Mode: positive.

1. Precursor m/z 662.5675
strong (>30%): 341.304 [C21H41O3+]
medium (5-30%): 203.179 [C15H23+] 269.226 [C20H29+] 287.236 [C20H31O+] 361.273 [C23H37O3+] 95.085 [C7H11+] 109.101 [C8H13+] 133.101 [C10H13+] 119.085 [C9H11+] 97.101 [C7H13+] 121.101 [C9H13+] 135.116 [C10H15+] 131.085 [C10H11+]
weak (<5%): 123.117 [C9H15+] 189.164 [C14H21+] 185.132 [C14H17+] 145.101 [C11H13+] 171.116 [C13H15+] 175.148 [C13H19+] 105.070 [C8H9+] 91.054 [C7H7+] 107.085 [C8H11+]
Call: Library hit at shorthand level: DG 18:0_20:4 | C41H72O5 | [M+NH4]+. RT 61.8 min.

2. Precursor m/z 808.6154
strong (>30%): 363.288 [C23H39O3+] 184.073 [C5H15NO4P+]
medium (5-30%): 667.601 [C45H79O3+] 417.336 [C27H45O3+] 446.338 [C24H49NO4P+] 146.982 749.543 [C44H78O7P+] 388.292 625.512 419.351 [C27H47O3+] 391.320 [C25H43O3+] 389.295 387.289 [C25H39O3+] 750.578 [C44H81NO6P+]
weak (<5%): 626.583 95.085 [C7H11+] 392.291 337.273 348.362 603.522 364.291 109.101
Call: The ion is C47H87NO7P+. Class: Glycerophospholipids. RT 62.2 min.

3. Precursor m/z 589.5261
strong (>30%): 109.101 [C8H13+] 307.297 [C21H39O+] 95.085 [C7H11+] 571.533 135.116 [C10H15+] 306.278 [C20H36NO+] 123.116 [C9H15+] 111.116 [C8H15+] 531.452 [C33H59N2O3+] 296.331 [C20H42N+]
medium (5-30%): 367.300 342.035 138.040 125.133 [C9H17+] 430.432 248.194 213.807
Call: The ion is C37H69N2O3+. Another ion of the same compound would help confirm this. RT 62.4 min.

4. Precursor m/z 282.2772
strong (>30%): 282.278 [C18H36NO+ precursor] 247.241 [C18H31+] 265.252 [C18H33O+]
medium (5-30%): 97.101 [C7H13+] 135.117 [C10H15+] 149.132 [C11H17+] 114.091 [C6H12NO+] 111.116 [C8H15+] 95.085 [C7H11+] 128.107 [C7H14NO+] 121.101 [C9H13+] 163.148 109.101 [C8H13+] 100.075 [C5H10NO+] 142.122 [C8H16NO+] 111.080 [C7H11O+] 125.096 [C8H13O+] 177.163 139.111 [C9H15O+] 123.117 [C9H15+] 156.138 [C9H18NO+] 97.064 [C6H9O+]
Call: Lipid FA 18:1 amide (C18H35NO, [M+H]+), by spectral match. RT 62.6 min.

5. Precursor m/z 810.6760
strong (>30%): 264.268 [C18H34N+]
medium (5-30%): 292.299 [C20H38N+] 252.268 [C17H34N+] 630.617 [C42H80NO2+] 265.271 282.279 [C18H36NO+] 632.633 [C42H82NO2+] 631.621
weak (<5%): 280.299 [C19H38N+] 618.618 [C41H80NO2+] 648.628 384.383 293.303 184.073 253.272 633.637 366.372 310.310
Call: Head-group and chain ions give hexosylceramide: HexCer 18:1;O2/24:1, C48H91NO8, [M+H]+. RT 62.8 min.

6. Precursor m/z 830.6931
strong (>30%): 184.073 [C5H15NO4P+]
medium (5-30%): 164.008 787.559 689.582 [C40H82O6P+] 120.966 491.252 335.330 [C23H43O+] 185.076
weak (<5%): 667.599 95.085 124.998
Call: ether phosphatidylcholine; PC O-40:1; C48H96NO7P; [M+H]+. RT 62.9 min.

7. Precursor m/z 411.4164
strong (>30%): 411.418 [C27H55O2+ precursor] 103.075 [C5H11O2+] 97.101 [C7H13+] 135.116 [C10H15+] 149.132 [C11H17+]
medium (5-30%): 121.101 [C9H13+] 95.085 [C7H11+] 139.111 [C9H15O+] 125.096 [C8H13O+] 117.091 [C6H13O2+] 153.127 [C10H17O+] 163.148 [C12H19+] 109.101 [C8H13+] 229.216 [C14H29O2+] 167.143 [C11H19O+] 243.231 [C15H31O2+] 215.200 [C13H27O2+] 177.163 [C13H21+] 271.262 [C17H35O2+] 111.116 [C8H15+] 111.080 [C7H11O+] 187.169 [C11H23O2+]
Call: Ion C27H55O2+, likely [M+H]+ of C27H54O2; structure open. Class: Fatty Acyls. RT 62.9 min.
Structure candidates for C27H54O2 [M+H]+, most likely first: Methyl hexacosanoate, CCCCCCCCCCCCCCCCCCCCCCCCCC(=O)OC (0.33); 3-methylbutyl docosanoate, CCCCCCCCCCCCCCCCCCCCCC(=O)OCCC(C)C (0.03); not listed (0.64)

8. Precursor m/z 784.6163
strong (>30%): 339.289 [C21H39O3+] 395.351 [C25H47O3+]
medium (5-30%): 446.338 [C24H49NO4P+] 367.320 [C23H43O3+] 421.366 [C27H49O3+] 184.073 [C5H15NO4P+] 390.276 [C20H41NO4P+] 348.361 [C24H46N+]
weak (<5%): 95.085 [C7H11+] 135.117 [C10H15+] 393.336 109.101 121.101 292.299 97.101 418.307 265.252 149.132 146.982 311.257 123.116 364.261
Call: [M+H]+ of PE O-40:3, C45H86NO7P. RT 63.2 min.

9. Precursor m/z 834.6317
strong (>30%): 184.073 [C5H15NO4P+] 361.273 [C23H37O3+]
medium (5-30%): 474.369 [C26H53NO4P+] 747.489 185.076 376.393 [C26H50N+] 389.303 [C25H41O3+] 203.179 [C15H23+] 119.085 [C9H11+] 415.319 [C27H43O3+]
weak (<5%): 133.101 [C10H13+] 207.997 95.085 121.101 105.069 91.054 129.054 124.999 131.085 93.069 147.117 269.226
Call: The ion is C49H89NO7P+. Class: Glycerophospholipids. RT 63.3 min.

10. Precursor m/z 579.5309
strong (>30%): 95.085 [C7H11+] 109.101 [C8H13+] 579.532 [C37H71O4+ precursor] 123.117 [C9H15+] 97.101 [C7H13+]
medium (5-30%): 137.132 [C10H17+] 111.116 [C8H15+] 239.236 [C16H31O+] 151.148 [C11H19+] 267.268 [C18H35O+]
weak (<5%): 96.088 165.164 125.132 110.104 221.226 249.258 124.120 93.069
Call: The ion is C37H71O4+. Class: Glycerolipids. RT 63.5 min.

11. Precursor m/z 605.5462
strong (>30%): 95.085 [C7H11+] 109.101 [C8H13+] 97.101 [C7H13+] 121.101 [C9H13+] 135.117 [C10H15+]
medium (5-30%): 123.116 [C9H15+] 111.116 [C8H15+] 149.132 [C11H17+] 93.069 [C7H9+] 605.553 [C39H73O4+ precursor] 107.085 [C8H11+] 137.132 [C10H17+] 265.252 [C18H33O+] 247.241 [C18H31+] 163.148 [C12H19+]
weak (<5%): 165.164 [C12H21+] 96.088 139.112 [C9H15O+] 111.080 99.080 110.104 125.132
Call: Ion C39H73O4+, likely [M+H-H2O]+ of C39H74O5; structure open. RT 63.6 min.

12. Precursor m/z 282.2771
strong (>30%): 282.278 [C18H36NO+ precursor] 247.241 [C18H31+] 265.252 [C18H33O+] 97.101 [C7H13+]
medium (5-30%): 135.116 [C10H15+] 114.091 [C6H12NO+] 111.116 [C8H15+] 149.132 [C11H17+] 95.085 [C7H11+] 109.101 [C8H13+] 121.101 [C9H13+] 128.107 [C7H14NO+] 163.148 100.075 [C5H10NO+] 142.122 [C8H16NO+] 125.096 [C8H13O+] 111.080 [C7H11O+] 139.112 [C9H15O+] 177.163 107.085 [C8H11+] 123.116 [C9H15+] 97.064 [C6H9O+]
Call: [M+H]+ of FA 18:1 amide, C18H35NO; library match, given at the level the spectrum supports. Compound class: fatty acid amide. RT 63.7 min.

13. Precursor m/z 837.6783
strong (>30%): 655.619 779.611
medium (5-30%): 654.614 146.982 [C2H5NaO4P+] 184.073 656.623 780.616 778.606 [C44H86NNaO6P+]
weak (<5%): 615.626 633.642
Call: [M+Na]+ of SM 42:1;O2, C47H95N2O6P. RT 63.8 min.

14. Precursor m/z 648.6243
strong (>30%): 264.268 [C18H34N+] 282.279 [C18H36NO+]
medium (5-30%): 266.283 [C18H36N+] 109.101 [C8H13+] 630.615 [C42H80NO2+] 95.085 [C7H11+] 252.268 [C17H34N+] 123.117 [C9H15+] 151.148 [C11H19+] 111.116 [C8H15+] 468.519 204.112 277.168 596.207 478.889 487.722
weak (<5%): 106.976 462.552 116.104
Call: Lipid: Cer 18:1;O2/24:1 (C42H81NO3, [M+H]+). RT 63.9 min.

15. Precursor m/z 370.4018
strong (>30%): 370.403 [C24H52NO+ precursor]
medium (5-30%): 282.315 [C19H40N+] 300.325 [C19H42NO+] 283.323
weak (<5%): 284.330 [C19H42N+] 326.378 268.299
Call: The ion is C24H52NO+. Class: Organonitrogen compounds. RT 64.0 min.

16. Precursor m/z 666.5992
strong (>30%): 311.294 [C20H39O2+] 648.625
medium (5-30%): 282.278 [C18H36NO+] 341.303 [C21H41O3+] 264.268 [C18H34N+] 497.272 365.304 [C23H41O3+] 498.274 554.340 283.264 95.085 [C7H11+] 630.620 266.283 [C18H36N+] 631.566 [C41H75O4+] 310.311 [C20H40NO+] 284.296
weak (<5%): 109.101 [C8H13+] 651.209 309.275 553.330 292.298 542.490
Call: Ion C41H80NO5+, likely [M+NH4]+ of C41H76O5; structure open. Class: Glycerolipids. RT 64.0 min.

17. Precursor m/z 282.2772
strong (>30%): 282.278 [C18H36NO+ precursor] 247.241 [C18H31+] 265.252 [C18H33O+]
medium (5-30%): 97.101 [C7H13+] 135.117 [C10H15+] 149.132 [C11H17+] 114.091 [C6H12NO+] 111.116 [C8H15+] 128.107 [C7H14NO+] 95.085 [C7H11+] 121.101 [C9H13+] 109.101 [C8H13+] 163.148 100.075 [C5H10NO+] 142.122 [C8H16NO+] 111.080 [C7H11O+] 125.096 [C8H13O+] 156.138 [C9H18NO+] 139.112 [C9H15O+] 177.163 123.117 [C9H15+] 191.179
Call: Lipid FA 18:1 amide (C18H35NO, [M+H]+), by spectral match. The chain is known only by its carbons and double bonds. RT 64.7 min.

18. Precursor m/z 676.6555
strong (>30%): 292.299 [C20H38N+]
medium (5-30%): 280.299 [C19H38N+] 310.310 [C20H40NO+] 658.648 [C44H84NO2+] 264.268 [C18H34N+]
weak (<5%): 294.315 121.101 384.382
Call: Ion C44H86NO3+, likely [M+H]+ of C44H85NO3; structure open. Class: Sphingolipids. RT 64.7 min.

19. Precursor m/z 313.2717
strong (>30%): 313.273 [C19H37O3+ precursor]
medium (5-30%): 257.247 [C16H33O2+] 95.085 [C7H11+] 109.101 [C8H13+]
weak (<5%): 239.236 [C16H31O+] 123.116 [C9H15+] 97.101 [C7H13+] 137.132 [C10H17+] 103.075 [C5H11O2+] 111.116 [C8H15+] 151.148 [C11H19+] 221.225 [C16H29+] 117.091 [C6H13O2+] 125.132 [C9H17+]
Call: The ion is C19H37O3+. Class: Glycerolipids. RT 65.5 min.

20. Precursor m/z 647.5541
strong (>30%): 647.560 [C39H76NaO5+ precursor]
medium (5-30%): 109.101 [C8H13+] 97.101 [C7H13+] 441.290 95.085 [C7H11+] 111.116 [C8H15+] 123.116 [C9H15+] 347.175 266.283 137.132 [C10H17+] 135.116 [C10H15+] 121.101 [C9H13+] 268.300 284.292 479.232 628.636 535.289 364.354 151.148 [C11H19+] 125.131 [C9H17+] 310.309
weak (<5%): 629.643
Call: The ion is C39H76NaO5+. RT 65.5 min.

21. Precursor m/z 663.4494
strong (>30%): 495.264 [C30H40O4P+] 551.326 [C34H48O4P+]
medium (5-30%): 439.202 [C26H32O4P+] 607.389 [C38H56O4P+] 264.268
weak (<5%): 265.271 278.283
Call: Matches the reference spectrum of Tris(2,4-di-tert-butylphenyl)phosphate. Formula C42H63O4P, ion [M+H]+, structure CC(C)(C)c1ccc(OP(=O)(Oc2ccc(C(C)(C)C)cc2C(C)(C)C)Oc2ccc(C(C)(C)C)cc2C(C)(C)C)c(C(C)(C)C)c1. RT 65.6 min.

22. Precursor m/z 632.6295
strong (>30%): 264.268 [C18H34N+]
medium (5-30%): 282.278 [C18H36NO+] 252.268 [C17H34N+] 632.626 [C42H82NO2+ precursor]
weak (<5%): 265.271 292.299 614.622 368.388
Call: Fragments are those of a ceramide. Mass fits Cer 18:1;O2/24:0, C42H83NO3, as [M+H-H2O]+. RT 65.7 min.

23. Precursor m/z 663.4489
strong (>30%): 495.264 [C30H40O4P+] 551.326 [C34H48O4P+]
medium (5-30%): 439.202 [C26H32O4P+] 607.389 [C38H56O4P+]
weak (<5%): 227.164
Call: C42H63O4P, seen as [M+H]+. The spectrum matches Tris(2,4-di-tert-butylphenyl)phosphate, CC(C)(C)c1ccc(OP(=O)(Oc2ccc(C(C)(C)C)cc2C(C)(C)C)Oc2ccc(C(C)(C)C)cc2C(C)(C)C)c(C(C)(C)C)c1 (MSI level 2). Belongs to Organic phosphoric acids and derivatives. RT 66.7 min.

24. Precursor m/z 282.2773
strong (>30%): 282.278 [C18H36NO+ precursor] 247.241 [C18H31+] 265.252 [C18H33O+]
medium (5-30%): 97.101 [C7H13+] 135.116 [C10H15+] 149.132 [C11H17+] 114.091 [C6H12NO+] 111.116 [C8H15+] 128.107 [C7H14NO+] 95.085 [C7H11+] 163.148 121.101 [C9H13+] 109.101 [C8H13+] 142.122 [C8H16NO+] 100.075 [C5H10NO+] 139.111 [C9H15O+]
weak (<5%): 177.163 156.138 [C9H18NO+] 125.096 [C8H13O+] 111.080 [C7H11O+] 123.116 [C9H15+] 170.153 [C10H20NO+]
Call: FA 18:1 amide, C18H35NO, [M+H]+ (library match). RT 66.9 min.

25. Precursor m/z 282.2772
strong (>30%): 282.279 [C18H36NO+ precursor] 247.241 [C18H31+] 265.252 [C18H33O+]
medium (5-30%): 97.101 [C7H13+] 135.117 [C10H15+] 114.091 [C6H12NO+] 149.132 [C11H17+] 111.116 [C8H15+] 128.107 [C7H14NO+] 95.085 [C7H11+] 109.101 [C8H13+] 121.101 [C9H13+] 163.148 142.122 [C8H16NO+] 100.075 [C5H10NO+] 177.163 156.138 [C9H18NO+] 111.080 [C7H11O+]
weak (<5%): 139.112 [C9H15O+] 123.117 [C9H15+] 125.096 [C8H13O+] 170.154 [C10H20NO+]
Call: FA 18:1 amide, C18H35NO, [M+H]+ (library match). RT 67.9 min.

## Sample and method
Species: Homo sapiens
Acquired on: LTQ Orbitrap Velos
Sample: material: Calu-3 2B4 cells; method: lipidomics, positive mode; time: 7 hours; treatment: MERS-CoV delta16 mutant infection
Title: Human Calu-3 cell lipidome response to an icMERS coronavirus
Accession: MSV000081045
